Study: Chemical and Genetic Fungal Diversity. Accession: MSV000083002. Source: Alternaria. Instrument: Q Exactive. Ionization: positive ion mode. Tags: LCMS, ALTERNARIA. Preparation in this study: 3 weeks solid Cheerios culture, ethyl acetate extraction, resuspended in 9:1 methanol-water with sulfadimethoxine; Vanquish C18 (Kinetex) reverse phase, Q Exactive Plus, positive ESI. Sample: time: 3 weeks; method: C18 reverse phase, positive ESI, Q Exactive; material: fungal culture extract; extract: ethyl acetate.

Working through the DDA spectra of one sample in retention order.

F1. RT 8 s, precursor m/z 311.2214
• 55.055  195 C4H7+
• 57.070  297 C4H9+
• 67.054  424 C5H7+
• 69.070  345 C5H9+
• 71.085  295 C5H11+
• 81.070  579 C6H9+
• 83.085  310 C6H11+
• 93.070  203 C7H9+
• 95.085  323 C7H11+
• 97.101  275 C7H13+
• 107.085  189 C8H11+
• 109.101  198 C8H13+
• 121.101  167 C9H13+
• 125.096  246 C8H13O+
• 135.116  173 C10H15+
• 275.200  180 C18H27O2+
• 292.226  357
• 293.209  1000 C18H29O3+
Annotation?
Ion formula C18H31O4+; adduct and structure open. Confidence 1.00.

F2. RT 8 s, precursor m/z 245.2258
• 81.070  171 C6H9+
• 91.054  78 C7H7+
• 93.070  102 C7H9+
• 95.085  161 C7H11+
• 105.070  129 C8H9+
• 107.085  101 C8H11+
• 109.101  109 C8H13+
• 119.085  166 C9H11+
• 121.101  162 C9H13+
• 133.101  210 C10H13+
• 135.117  114 C10H15+
• 147.116  217 C11H15+
• 149.132  113 C11H17+
• 161.132  219 C12H17+
• 163.148  125 C12H19+
• 175.148  156 C13H19+
• 189.163  119 C14H21+
• 245.226  1000 C18H29+ (precursor)
Annotation?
Formula only (level 4): ion C18H29+; adduct uncertain.

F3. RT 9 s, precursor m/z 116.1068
• 55.054  91 C4H7+
• 57.034  51 C3H5O+
• 57.070  338 C4H9+
• 69.034  48
• 69.070  309 C5H9+
• 70.065  231 C4H8N+
• 70.073  63
• 71.049  72 C4H7O+
• 73.028  50
• 73.065  53 C4H9O+
• 74.937  67
• 75.044  72
• 89.060  175
• 93.036  92
• 97.065  60
• 98.060  61
• 98.096  51 C6H12N+
• 116.107  1000 C6H14NO+ (precursor)
What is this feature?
Ion formula C6H14NO+; adduct and structure open. Confidence 1.00.

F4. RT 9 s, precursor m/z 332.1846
• 57.070  101 C4H9+
• 67.054  47 C5H7+
• 69.070  47 C5H9+
• 71.086  81 C5H11+
• 81.070  61 C6H9+
• 83.086  42 C6H11+
• 85.101  50 C6H13+
• 93.070  38 C7H9+
• 95.085  87 C7H11+
• 107.085  33 C8H11+
• 109.101  60 C8H13+
• 135.117  43 C10H15+
• 182.044  118 C8H8NO4+
• 210.076  38 C10H12NO4+
• 295.205  32
• 304.190  74 C18H26NO3+
• 313.216  36
• 332.185  1000 C19H26NO4+ (precursor)
Which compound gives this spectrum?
Ion formula C19H26NO4+; adduct and structure open. Confidence 1.00.

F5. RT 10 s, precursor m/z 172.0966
• 55.054  226 C4H7+
• 57.070  253 C4H9+
• 67.054  130 C5H7+
• 69.070  246 C5H9+
• 71.085  86 C5H11+
• 72.044  121 C3H6NO+
• 73.028  83 C3H5O2+
• 81.070  227 C6H9+
• 83.085  202 C6H11+
• 85.065  86 C5H9O+
• 89.071  187
• 95.085  94 C7H11+
• 97.101  154 C7H13+
• 102.018  263 C3H4NO3+
• 107.085  80
• 109.101  137
• 127.075  99 C7H11O2+
• 172.096  1000 C8H14NO3+ (precursor)
Annotation?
Ion formula C8H14NO3+; adduct and structure open. Confidence 0.99.

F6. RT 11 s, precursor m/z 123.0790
• 53.039  50 C4H5+
• 55.018  22
• 55.054  39
• 67.054  312 C5H7+
• 79.054  328 C6H7+
• 80.057  21
• 81.070  632 C6H9+
• 82.052  527
• 82.073  30
• 95.049  1000 C6H7O+
• 95.085  107 C7H11+
• 96.044  40
• 96.052  52
• 105.033  64
• 105.044  21
• 123.080  115 C8H11O+ (precursor)
What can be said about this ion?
Ion formula C8H11O+; adduct and structure open. Confidence 0.92.

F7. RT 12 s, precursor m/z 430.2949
• 69.070  139 C5H9+
• 95.085  118 C7H11+
• 97.065  221 C6H9O+
• 109.101  130 C8H13+
• 145.101  112 C11H13+
• 161.133  211 C12H17+
• 170.117  410 C9H16NO2+
• 173.132  128
• 182.117  244 C10H16NO2+
• 214.107  1000 C10H16NO4+
• 253.195  225
• 269.189  173
• 271.205  447
• 340.226  120 C22H30NO2+
• 394.273  169 C26H36NO2+
• 412.284  615 C26H38NO3+
• 413.297  128
• 430.297  228 C26H40NO4+ (precursor)
Which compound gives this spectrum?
[M+H]+ of C26H39NO4; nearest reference CCC(C)c1c(O)c(C(=O)C2C3C(C)CC(C)CC3C=CC2C2(C)OC2C)c(O)n1C, or a close isomer.

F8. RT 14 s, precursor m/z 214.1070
• 57.070  100 C4H9+
• 69.033  83 C4H5O+
• 73.028  169 C3H5O2+
• 85.028  209 C4H5O2+
• 85.065  57 C5H9O+
• 86.096  75 C5H12N+
• 97.028  66 C5H5O2+
• 127.039  63 C6H7O3+
• 133.042  84
• 139.042  81
• 145.041  71
• 148.047  149
• 163.053  190
• 172.096  1000 C8H14NO3+
• 184.058  142
• 193.063  83
• 194.071  125
• 214.107  192 C10H16NO4+ (precursor)
Which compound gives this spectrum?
Ion formula C10H16NO4+; adduct and structure open. Confidence 0.93.

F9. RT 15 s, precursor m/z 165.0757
• 56.050  150
• 57.034  213 C3H5O+
• 61.029  188 C2H5O2+
• 69.033  1000 C4H5O+
• 74.024  709
• 75.026  169
• 83.049  314 C5H7O+
• 85.028  375 C4H5O2+
• 99.044  249 C5H7O2+
• 100.024  281
• 111.044  228 C6H7O2+
• 119.019  167
• 121.042  173
• 123.044  275
• 129.054  191 C6H9O3+
• 142.035  198
• 147.065  184 C6H11O4+
• 165.076  243 C6H13O5+ (precursor)
What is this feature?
Ion formula C6H13O5+; adduct and structure open. Confidence 1.00.
Candidates, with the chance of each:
Mannitol, OCC(O)C(O)C(O)C(O)CO as [M+H-H2O]+ (9%)
1,5-anhydro-glucitol, OCC1OCC(O)C(O)C1O as [M+H]+ (9%)
2-[(1R)-1,2-dihydroxyethyl]oxolane-3,4-diol, OCC(O)C1OCC(O)C1O as [M+H]+ (7%)
3,4,5-trihydroxy-2-(hydroxymethyl)pentanal, O=CC(CO)C(O)C(O)CO as [M+H]+ (5%)
not listed (70%)

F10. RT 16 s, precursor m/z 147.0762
• 69.033  59
• 83.049  20
• 84.044  1000 C4H6NO+
• 84.081  187
• 85.028  42 C4H5O2+
• 85.048  20
• 87.044  60
• 101.071  51 C4H9N2O+
• 102.055  185 C4H8NO2+
• 103.039  24
• 130.050  726 C5H8NO3+
• 130.086  87
• 131.053  24
• 147.077  42 C5H11N2O3+ (precursor)
What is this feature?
Neutral formula C5H10N2O3 ([M+H]+); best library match Glutamine, SMILES N=C(O)CCC(N)C(=O)O.

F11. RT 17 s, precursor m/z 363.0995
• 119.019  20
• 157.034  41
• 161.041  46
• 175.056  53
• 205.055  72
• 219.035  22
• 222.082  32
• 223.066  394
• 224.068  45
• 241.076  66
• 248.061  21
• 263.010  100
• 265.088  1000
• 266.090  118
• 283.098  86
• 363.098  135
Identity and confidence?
No annotation.

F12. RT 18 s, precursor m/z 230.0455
• 69.033  57 C4H5O+
• 70.065  97 C4H8N+
• 83.049  42 C5H7O+
• 85.028  47 C4H5O2+
• 109.101  52
• 111.044  159 C6H7O2+
• 116.070  45 C5H10NO2+
• 122.057  47 C5H9NNaO+
• 130.086  49 C6H12NO2+
• 139.024  144
• 144.947  81
• 158.024  55 C4H9NNaO2S+
• 166.047  1000 C6H9NNaO3+
• 184.063  57
• 189.035  54
• 198.087  41
• 212.106  42
• 230.046  782 C7H13NNaO4S+ (precursor)
What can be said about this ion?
C7H13NNaO4S+; most likely C7H13NO4S as [M+Na]+. No structure assigned. Likely class: Carboxylic acids and derivatives. Confidence 0.95.
Candidates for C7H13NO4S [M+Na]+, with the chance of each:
N-Acetylmethionine sulfoxide, CC(=O)NC(CCS(C)=O)C(=O)O (29%)
not listed (71%)

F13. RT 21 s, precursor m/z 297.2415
• 67.054  587 C5H7+
• 69.070  395 C5H9+
• 71.085  735 C5H11+
• 81.070  1000 C6H9+
• 83.085  292 C6H11+
• 95.085  814 C7H11+
• 97.101  390 C7H13+
• 99.080  761 C6H11O+
• 107.085  290 C8H11+
• 109.101  487 C8H13+
• 121.101  398 C9H13+
• 125.096  283 C8H13O+
• 135.117  391 C10H15+
• 147.116  289 C11H15+
• 166.072  285
• 191.981  371
• 261.221  306 C18H29O+
• 279.231  978 C18H31O2+
What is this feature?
Ion formula C18H33O3+; adduct and structure open. Confidence 1.00.

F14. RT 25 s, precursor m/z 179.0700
• 55.018  67 C3H3O+
• 57.034  92 C3H5O+
• 79.054  140 C6H7+
• 85.028  68 C4H5O2+
• 91.054  78 C7H7+
• 95.049  488 C6H7O+
• 105.070  355 C8H9+
• 107.049  215 C7H7O+
• 109.065  66 C7H9O+
• 119.049  153 C8H7O+
• 120.044  157
• 123.044  244 C7H7O2+
• 133.065  520 C9H9O+
• 135.044  256 C8H7O2+
• 137.059  174 C8H9O2+
• 151.075  142 C9H11O2+
• 161.059  656 C10H9O2+
• 179.069  1000 C10H11O3+ (precursor)
What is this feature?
C10H11O3+; most likely C10H10O3 as [M+H]+. No structure assigned. Confidence 0.86.

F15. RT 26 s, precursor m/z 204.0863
• 58.065  76 C3H8N+
• 86.060  898 C4H8NO+
• 86.096  444 C5H12N+
• 87.044  166 C4H7O2+
• 90.055  42 C3H8NO2+
• 100.039  74 C4H6NO2+
• 101.023  102 C4H5O3+
• 104.070  180 C4H10NO2+
• 118.032  85
• 126.055  77 C6H8NO2+
• 138.055  212 C7H8NO2+
• 140.070  1000 C7H10NO2+
• 141.074  47
• 144.065  69 C6H10NO3+
• 144.081  54
• 168.065  623 C8H10NO3+
• 186.076  466 C8H12NO4+
• 204.086  66 C8H14NO5+ (precursor)
Annotation?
C8H14NO5+; most likely C8H13NO5 as [M+H]+. No structure assigned. Confidence 0.95.
Candidates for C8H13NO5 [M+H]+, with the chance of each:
4-(3-carboxypropylamino)-4-oxobutanoic acid, O=C(O)CCCNC(=O)CCC(=O)O (in silico) (11%)
not listed (89%)

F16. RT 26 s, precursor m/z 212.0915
• 57.070  1000 C4H9+
• 70.065  100 C4H8N+
• 85.065  150 C5H9O+
• 112.039  83 C5H6NO2+
• 125.071  97
• 128.034  144 C5H6NO3+
• 134.060  63 C8H8NO+
• 140.034  43 C6H6NO3+
• 140.070  39
• 151.073  51
• 152.070  533 C8H10NO2+
• 153.074  54
• 156.065  50 C7H10NO3+
• 165.066  73
• 170.081  282 C8H12NO3+
• 194.079  110
• 195.077  322
• 212.091  125 C10H14NO4+ (precursor)
Which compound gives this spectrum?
Ion formula C10H14NO4+; adduct and structure open. Confidence 0.99.

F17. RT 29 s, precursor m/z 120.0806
• 65.039  31 C5H5+
• 79.054  14 C6H7+
• 91.054  54 C7H7+
• 92.049  82 C6H6N+
• 93.033  6
• 93.070  88 C7H9+
• 95.049  9
• 103.054  171 C8H7+
• 104.057  9
• 120.081  1000 C8H10N+ (precursor)
Annotation?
Ion formula C8H10N+; adduct and structure open. Confidence 1.00.

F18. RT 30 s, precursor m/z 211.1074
• 57.070  322 C4H9+
• 70.065  40
• 81.033  22
• 85.065  52 C5H9O+
• 128.034  41 C5H6NO3+
• 134.060  98 C8H8NO+
• 140.070  95 C7H10NO2+
• 151.086  30
• 152.070  1000 C8H10NO2+
• 153.074  42
• 165.054  32
• 169.097  26
• 170.081  91 C8H12NO3+
• 193.098  26
• 194.081  64 C10H12NO3+
• 211.108  643 C10H15N2O3+ (precursor)
Which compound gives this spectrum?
Ion formula C10H15N2O3+; adduct and structure open. Confidence 1.00.
Candidates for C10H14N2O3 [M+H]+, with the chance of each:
CC(=O)NCc1c(CO)cnc(C)c1O (14%)
CC(=O)NCc1c(O)c(=O)cc(C)n1C (5%)
not listed (81%)

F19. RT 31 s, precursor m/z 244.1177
• 84.960  64
• 87.044  133 C4H7O2+
• 97.028  78 C5H5O2+
• 100.076  308 C5H10NO+
• 104.070  109 C4H10NO2+
• 112.076  180 C6H10NO+
• 127.050  74
• 142.032  81
• 144.102  307 C7H14NO2+
• 151.072  393
• 154.086  96 C8H12NO2+
• 165.088  151
• 181.097  111
• 195.098  96
• 196.097  100 C10H14NO3+
• 208.097  547 C11H14NO3+
• 226.107  237 C11H16NO4+
• 244.117  1000 C11H18NO5+ (precursor)
What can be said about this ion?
Ion formula C11H18NO5+; adduct and structure open. Another ion of the same compound would help confirm this. Confidence 0.90.

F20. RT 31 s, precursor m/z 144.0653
• 55.054  176 C4H7+
• 62.060  481 C2H8NO+
• 70.065  152 C4H8N+
• 83.049  104 C5H7O+
• 83.085  109
• 84.044  1000 C4H6NO+
• 84.081  121
• 85.028  103 C4H5O2+
• 97.065  148
• 98.060  638 C5H8NO+
• 99.044  104 C5H7O2+
• 113.029  93
• 117.070  91
• 122.019  300
• 126.037  149
• 126.055  84 C6H8NO2+
• 126.091  133
• 144.064  416 C6H10NO3+ (precursor)
Annotation?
Ion formula C6H10NO3+; adduct and structure open. Confidence 0.98.

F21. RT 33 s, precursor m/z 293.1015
• 69.033  46 C4H5O+
• 72.081  46
• 100.076  345
• 128.071  46
• 136.061  37
• 197.060  41 C13H9O2+
• 201.091  81 C13H13O2+
• 211.076  54 C14H11O2+
• 213.091  51 C14H13O2+
• 215.070  36
• 229.086  252 C14H13O3+
• 231.102  52 C14H15O3+
• 239.070  73 C15H11O3+
• 247.097  29
• 257.080  1000 C15H13O4+
• 258.084  76
• 275.091  324 C15H15O5+
• 293.103  47 C15H17O6+ (precursor)
Identity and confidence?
Best structure, with high confidence: Altenuene, COc1cc(O)c2c(c1)C1=CC(O)C(O)CC1(C)OC2=O (C15H16O6, [M+H]+). Confidence 0.90.
Candidates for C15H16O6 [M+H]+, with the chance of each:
Altenuene, COc1cc(O)c2c(c1)C1=CC(O)C(O)CC1(C)OC2=O (90%)
not listed (10%)

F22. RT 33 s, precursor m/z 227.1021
• 70.065  883 C4H8N+
• 84.044  464 C4H6NO+
• 116.070  643 C5H10NO2+
• 123.044  43 C7H7O2+
• 126.055  42 C6H8NO2+
• 149.071  58 C8H9N2O+
• 151.073  175
• 163.111  40
• 165.088  153
• 167.070  201 C9H11O3+
• 181.049  48 C9H9O4+
• 181.097  602 C9H13N2O2+
• 195.099  37
• 209.092  1000 C10H13N2O3+
• 209.115  38
• 210.095  53
• 217.002  43
• 227.104  324 C10H15N2O4+ (precursor)
What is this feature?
C10H15N2O4+; most likely C10H14N2O4 as [M+H]+. No structure assigned. Likely class: Carboxylic acids and derivatives. Confidence 0.91.
Candidates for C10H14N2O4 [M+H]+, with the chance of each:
PyroGlu-Pro, O=C1CCC(C(=O)N2CCCC2C(=O)O)N1 (10%)
Cyclo(Pro-Glu), O=C(O)CCC1NC(=O)C2CCCN2C1=O (4%)
not listed (86%)

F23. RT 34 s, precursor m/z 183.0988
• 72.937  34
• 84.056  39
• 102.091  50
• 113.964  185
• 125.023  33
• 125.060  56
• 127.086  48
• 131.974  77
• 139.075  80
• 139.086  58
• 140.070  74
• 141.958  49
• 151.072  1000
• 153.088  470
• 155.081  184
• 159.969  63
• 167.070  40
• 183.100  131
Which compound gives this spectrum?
Ion formula C6H11N6O+; adduct and structure open. Possibly formed in the source. Confidence 0.91.

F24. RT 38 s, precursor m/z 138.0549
• 56.965  47
• 79.054  59 C6H7+
• 83.049  51 C5H7O+
• 91.054  48
• 93.070  94
• 94.065  96 C6H8N+
• 95.049  59 C6H7O+
• 97.065  64
• 109.028  89 C6H5O2+
• 109.052  69 C6H7NO+•
• 110.060  97 C6H8NO+
• 111.044  50 C6H7O2+
• 111.055  161
• 119.049  54
• 120.044  195 C7H6NO+
• 121.028  121 C7H5O2+
• 127.039  86
• 138.055  1000 C7H8NO2+ (precursor)
What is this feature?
Ion formula C7H8NO2+; adduct and structure open. Confidence 1.00.

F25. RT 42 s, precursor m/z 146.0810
• 55.054  71 C4H7+
• 72.081  645 C4H10N+
• 73.084  23
• 86.096  192
• 91.054  37
• 100.076  1000 C5H10NO+
• 100.112  42
• 101.079  42
• 118.065  112
• 118.086  29
• 122.019  46
• 128.049  110
Annotation?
C6H12NO3+; most likely C6H11NO3 as [M+H]+. No structure assigned. Likely class: Carboxylic acids and derivatives. Confidence 0.97.
Candidates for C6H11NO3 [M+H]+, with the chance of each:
2-formamido-3-methylbutanoic acid, CC(C)C(NC=O)C(=O)O (48%)
not listed (52%)

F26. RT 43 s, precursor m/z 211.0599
• 57.070  59
• 111.044  38
• 121.065  122 C8H9O+
• 123.044  31
• 133.028  49 C8H5O2+
• 137.060  38
• 149.060  34
• 151.039  69 C8H7O3+
• 152.047  36
• 165.054  1000 C9H9O3+
• 166.058  46
• 167.070  27
• 170.081  20
• 183.065  22
• 192.077  111
• 193.049  35
• 193.080  20
• 211.060  128 C10H11O5+ (precursor)
What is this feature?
Ion formula C10H11O5+; adduct and structure open. Confidence 1.00.

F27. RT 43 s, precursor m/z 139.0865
• 74.096  75
• 79.054  130 C6H7+
• 80.049  84 C5H6N+
• 83.049  145 C5H7O+
• 93.070  202
• 94.065  123 C6H8N+
• 95.049  104 C6H7O+
• 97.065  182 C6H9O+
• 111.044  107
• 111.055  381 C5H7N2O+
• 111.080  77
• 112.076  131 C6H10NO+
• 116.966  142
• 120.044  109
• 121.028  322
• 121.076  359 C7H9N2+
• 122.060  80 C7H8NO+
• 139.086  1000 C7H11N2O+ (precursor)
What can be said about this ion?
Ion formula C7H11N2O+; adduct and structure open. Confidence 0.93.

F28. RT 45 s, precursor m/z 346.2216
• 62.060  32
• 81.070  95 C6H9+
• 84.081  60 C5H10N+
• 85.065  63 C5H9O+
• 95.049  56 C6H7O+
• 102.091  618 C5H12NO+
• 109.101  71 C8H13+
• 123.044  54 C7H7O2+
• 123.117  158 C9H15+
• 145.049  98 C6H9O4+
• 188.091  31
• 189.076  161 C8H13O5+
• 202.038  138
• 206.102  251 C8H16NO5+
• 220.049  166
• 246.133  977 C11H20NO5+
• 247.137  58
• 346.222  1000 C17H32NO6+ (precursor)
What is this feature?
C17H32NO6+; most likely C17H31NO6 as [M+H]+. No structure assigned. Confidence 0.97.
Candidates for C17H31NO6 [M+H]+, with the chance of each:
CC1(C)CC(O)CC(C)(C)N1CCOC(=O)CCC(=O)OCCO (in silico) (16%)
COC(=O)CC(OCCN1C(C)(C)CC(O)CC1(C)C)C(=O)OC (3%)
not listed (81%)

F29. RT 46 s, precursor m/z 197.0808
• 81.070  248 C6H9+
• 97.028  144 C5H5O2+
• 100.039  102
• 109.065  285 C7H9O+
• 111.080  151 C7H11O+
• 115.039  153 C5H7O3+
• 125.023  491 C6H5O3+
• 125.059  321 C7H9O2+
• 137.060  676 C8H9O2+
• 139.039  354 C7H7O3+
• 139.075  240 C8H11O2+
• 142.050  417
• 151.075  96 C9H11O2+
• 153.091  1000 C9H13O2+
• 156.102  110
• 180.102  282
• 181.086  491
• 197.081  937 C10H13O4+ (precursor)
Which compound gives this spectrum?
Ion formula C10H13O4+; adduct and structure open. Confidence 0.99.
